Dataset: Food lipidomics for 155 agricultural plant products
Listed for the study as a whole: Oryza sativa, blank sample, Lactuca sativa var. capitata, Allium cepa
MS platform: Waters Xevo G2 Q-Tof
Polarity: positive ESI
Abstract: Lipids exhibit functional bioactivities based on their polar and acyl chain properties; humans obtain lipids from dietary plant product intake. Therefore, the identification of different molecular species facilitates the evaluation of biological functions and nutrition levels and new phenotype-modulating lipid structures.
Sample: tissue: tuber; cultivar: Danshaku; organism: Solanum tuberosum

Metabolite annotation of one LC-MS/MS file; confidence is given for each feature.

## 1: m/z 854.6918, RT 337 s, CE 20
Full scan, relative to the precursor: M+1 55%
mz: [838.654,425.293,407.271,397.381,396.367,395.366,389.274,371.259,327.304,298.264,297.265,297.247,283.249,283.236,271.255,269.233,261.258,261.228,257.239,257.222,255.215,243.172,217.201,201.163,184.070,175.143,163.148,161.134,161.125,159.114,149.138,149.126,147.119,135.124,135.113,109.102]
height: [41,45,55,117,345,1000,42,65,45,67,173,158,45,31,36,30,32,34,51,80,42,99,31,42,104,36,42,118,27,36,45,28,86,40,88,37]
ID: Composition C53H92NO7+; not identified further.
Assigned peaks: 161.134 C12H17+ | 163.148 C12H19+ | 201.163 C15H21+ | 243.172 C17H23O+ | 327.304 C24H39+ | 371.259 C24H35O3+ | 395.366 C29H47+ | 397.381 C29H49+ | 407.271 C31H35+ | 838.654 C52H88NO7+ (loss of CH4)

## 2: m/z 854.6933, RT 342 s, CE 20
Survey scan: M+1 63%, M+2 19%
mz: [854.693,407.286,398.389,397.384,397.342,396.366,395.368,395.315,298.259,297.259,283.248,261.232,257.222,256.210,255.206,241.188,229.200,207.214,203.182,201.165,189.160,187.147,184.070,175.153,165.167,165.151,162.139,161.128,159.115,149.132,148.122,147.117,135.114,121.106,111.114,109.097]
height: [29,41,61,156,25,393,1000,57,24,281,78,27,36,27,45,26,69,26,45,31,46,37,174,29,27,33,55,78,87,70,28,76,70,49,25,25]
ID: Composition C53H92NO7+; not identified further.
Assigned peaks: 147.117 C11H15+ | 149.132 C11H17+ | 297.259 C22H33+ | 395.315 C24H43O4+ | 395.368 C29H47+ | 396.366 C28H46N+ | 397.384 C29H49+ | 854.693 C53H92NO7+ (precursor)

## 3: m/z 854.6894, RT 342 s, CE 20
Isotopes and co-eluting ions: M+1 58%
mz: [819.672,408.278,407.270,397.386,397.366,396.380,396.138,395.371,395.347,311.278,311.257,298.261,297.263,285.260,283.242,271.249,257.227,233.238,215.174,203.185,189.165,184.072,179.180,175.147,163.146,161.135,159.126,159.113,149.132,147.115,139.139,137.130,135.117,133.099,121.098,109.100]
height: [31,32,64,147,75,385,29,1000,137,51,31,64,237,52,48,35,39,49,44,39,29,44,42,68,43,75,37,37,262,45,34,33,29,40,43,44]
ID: Composition C53H92NO7+; not identified further.
Assigned peaks: 109.100 C8H13+ | 147.115 C11H15+ | 149.132 C11H17+ | 163.146 C12H19+ | 175.147 C13H19+ | 179.180 C13H23+ | 283.242 C21H31+ | 285.260 C21H33+ | 395.371 C29H47+ | 396.380 C25H50NO2+ | 397.366 C25H49O3+ | 397.386 C29H49+ | 407.270 C31H35+

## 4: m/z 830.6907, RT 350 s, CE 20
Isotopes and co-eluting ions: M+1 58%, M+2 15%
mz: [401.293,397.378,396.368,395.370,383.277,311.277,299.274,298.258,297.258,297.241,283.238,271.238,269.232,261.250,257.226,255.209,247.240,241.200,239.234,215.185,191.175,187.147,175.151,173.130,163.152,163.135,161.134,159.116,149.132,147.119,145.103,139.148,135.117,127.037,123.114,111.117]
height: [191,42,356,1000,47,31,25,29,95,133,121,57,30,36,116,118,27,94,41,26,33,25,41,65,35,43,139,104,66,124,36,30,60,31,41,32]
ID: [M+NH4]+ of C51H88O7: 16:0-Glc-Stigmasterol, CCCCCCCCCCCCCCCC(=O)OCC1OC(OC2CCC3(C)C(=CCC4C3CCC3(C)C(C(C)C=CC(CC)C(C)C)CCC43)C2)C(O)C(O)C1O, or an isomer much like it.
Chance of each structure for C51H88O7 [M+NH4]+: 16:0-Glc-Stigmasterol, CCCCCCCCCCCCCCCC(=O)OCC1OC(OC2CCC3(C)C(=CCC4C3CCC3(C)C(C(C)C=CC(CC)C(C)C)CCC43)C2)C(O)C(O)C1O: 0.43 | Isofucosterol 3-O-[6-O-Hexadecanoyl-b-glucopyranoside], CC=C(CCC(C)C1CCC2C3CC=C4CC(OC5OC(COC(=O)CCCCCCCCCCCCCCC)C(O)C(O)C5O)CCC4(C)C3CCC12C)C(C)C: 0.09 | cholesteryl 6-O-oleoyl-glucoside, CCCCCCCCC=CCCCCCCCC(=O)OCC1OC(OC2CCC3(C)C(=CCC4C3CCC3(C)C(C(C)CCCC(C)C)CCC43)C2)C(O)C(O)C1O: 0.08 | CCCCCCCCCCCCCCCCC(=O)OCC1OC(OC2CCC3(C)C(=CCC4C3CCC3(C)C(C(C)C=CC(C)C(C)C)CCC43)C2)C(O)C(O)C1O: 0.05 | C=C(C)C(CC)CCC(C)C1CCC2C3CC=C4CC(OC5OC(COC(=O)CCCCCCCCCCCCCCC)C(O)C(O)C5O)CCC4(C)C3CCC12C: 0.03 | none of these: 0.32
Assigned peaks: 135.117 C10H15+ | 149.132 C11H17+ | 159.116 C12H15+ | 239.234 C16H31O+ | 255.209 C19H27+ | 257.226 C19H29+ | 297.241 C18H33O3+ | 297.258 C22H33+ | 395.370 C29H47+

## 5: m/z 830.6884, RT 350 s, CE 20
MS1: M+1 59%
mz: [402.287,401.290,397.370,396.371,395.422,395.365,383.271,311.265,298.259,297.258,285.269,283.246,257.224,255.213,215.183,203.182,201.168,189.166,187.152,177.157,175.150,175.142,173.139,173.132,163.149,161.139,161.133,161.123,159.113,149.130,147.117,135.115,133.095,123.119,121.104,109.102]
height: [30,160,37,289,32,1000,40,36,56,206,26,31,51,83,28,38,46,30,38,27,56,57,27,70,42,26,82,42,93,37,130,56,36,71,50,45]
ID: C51H88O7, [M+NH4]+: CCCCCCCCCCCCCCCC(=O)OCC1OC(OC2CCC3(C)C(=CCC4C3CCC3(C)C(C(C)C=CC(CC)C(C)C)CCC43)C2)C(O)C(O)C1O or an isomer (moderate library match). The spectrum does not place double bonds or branches.
Assigned peaks: 109.102 C8H13+ | 147.117 C11H15+ | 161.133 C12H17+ | 173.132 C13H17+ | 189.166 C14H21+ | 255.213 C19H27+ | 257.224 C19H29+ | 297.258 C22H33+ | 395.365 C29H47+ | 401.290 C22H41O6+ | 402.287 C21H40NO6+

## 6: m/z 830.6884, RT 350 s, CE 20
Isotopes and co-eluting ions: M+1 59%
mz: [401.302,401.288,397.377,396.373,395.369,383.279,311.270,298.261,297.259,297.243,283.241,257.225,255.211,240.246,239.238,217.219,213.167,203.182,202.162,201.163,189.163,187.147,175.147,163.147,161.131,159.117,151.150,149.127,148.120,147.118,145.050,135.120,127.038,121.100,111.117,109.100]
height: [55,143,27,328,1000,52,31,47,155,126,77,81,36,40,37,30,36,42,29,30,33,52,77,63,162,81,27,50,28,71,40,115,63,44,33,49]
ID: Level 3: C51H88O7 | [M+NH4]+ | CCCCCCCCCCCCCCCC(=O)OCC1OC(OC2CCC3(C)C(=CCC4C3CCC3(C)C(C(C)C=CC(CC)C(C)C)CCC43)C2)C(O)C(O)C1O or isomer The spectrum does not place double bonds or branches.
Assigned peaks: 109.100 C8H13+ | 121.100 C9H13+ | 127.038 C6H7O3+ | 145.050 C6H9O4+ | 147.118 C11H15+ | 159.117 C12H15+ | 175.147 C13H19+ | 187.147 C14H19+ | 189.163 C14H21+ | 201.163 C15H21+ | 203.182 C15H23+ | 239.238 C16H31O+ | 255.211 C19H27+ | 257.225 C19H29+ | 283.241 C21H31+ | 297.259 C22H33+ | 311.270 C23H35+ | 383.279 C22H39O5+ | 395.369 C29H47+

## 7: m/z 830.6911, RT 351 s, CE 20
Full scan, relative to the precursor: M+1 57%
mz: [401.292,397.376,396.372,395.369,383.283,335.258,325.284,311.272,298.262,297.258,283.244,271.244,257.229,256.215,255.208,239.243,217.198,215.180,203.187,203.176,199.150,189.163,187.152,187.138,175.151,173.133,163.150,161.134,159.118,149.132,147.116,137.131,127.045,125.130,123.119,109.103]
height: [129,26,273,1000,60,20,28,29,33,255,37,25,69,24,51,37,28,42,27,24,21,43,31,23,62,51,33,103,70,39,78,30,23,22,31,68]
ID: [M+NH4]+ of C51H88O7; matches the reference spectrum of CCCCCCCCCCCCCCCC(=O)OCC1OC(OC2CCC3(C)C(=CCC4C3CCC3(C)C(C(C)C=CC(CC)C(C)C)CCC43)C2)C(O)C(O)C1O. The spectrum does not place double bonds or branches.
Assigned peaks: 109.103 C8H13+ | 123.119 C9H15+ | 147.116 C11H15+ | 149.132 C11H17+ | 159.118 C12H15+ | 161.134 C12H17+ | 173.133 C13H17+ | 189.163 C14H21+ | 199.150 C15H19+ | 215.180 C16H23+ | 255.208 C19H27+ | 271.244 C20H31+ | 283.244 C21H31+ | 297.258 C22H33+ | 311.272 C23H35+ | 395.369 C29H47+ | 401.292 C22H41O6+

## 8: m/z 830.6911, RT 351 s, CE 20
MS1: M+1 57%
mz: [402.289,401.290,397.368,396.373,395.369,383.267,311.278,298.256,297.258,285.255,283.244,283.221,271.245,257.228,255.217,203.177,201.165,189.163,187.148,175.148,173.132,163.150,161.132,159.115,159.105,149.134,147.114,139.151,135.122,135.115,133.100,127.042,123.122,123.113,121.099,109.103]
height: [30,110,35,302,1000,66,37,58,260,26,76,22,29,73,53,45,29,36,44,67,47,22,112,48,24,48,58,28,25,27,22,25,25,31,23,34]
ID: [M+NH4]+ of C51H88O7; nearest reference OC1C(COC(=O)CCCCCCCCCCCCCCC)OC(OC2CCC3(C)C(=CCC4C3CCC3(C)C(C(C)C=CC(CC)C(C)C)CCC43)C2)C(O)C1O, or a close isomer. Branching and double-bond position are not determined by this spectrum.
Assigned peaks: 109.103 C8H13+ | 135.115 C10H15+ | 149.134 C11H17+ | 159.115 C12H15+ | 161.132 C12H17+ | 173.132 C13H17+ | 175.148 C13H19+ | 187.148 C14H19+ | 189.163 C14H21+ | 201.165 C15H21+ | 257.228 C19H29+ | 271.245 C20H31+ | 283.244 C21H31+ | 297.258 C22H33+ | 298.256 C21H32N+ | 395.369 C29H47+ | 397.368 C25H49O3+ | 401.290 C22H41O6+ | 402.289 C21H40NO6+
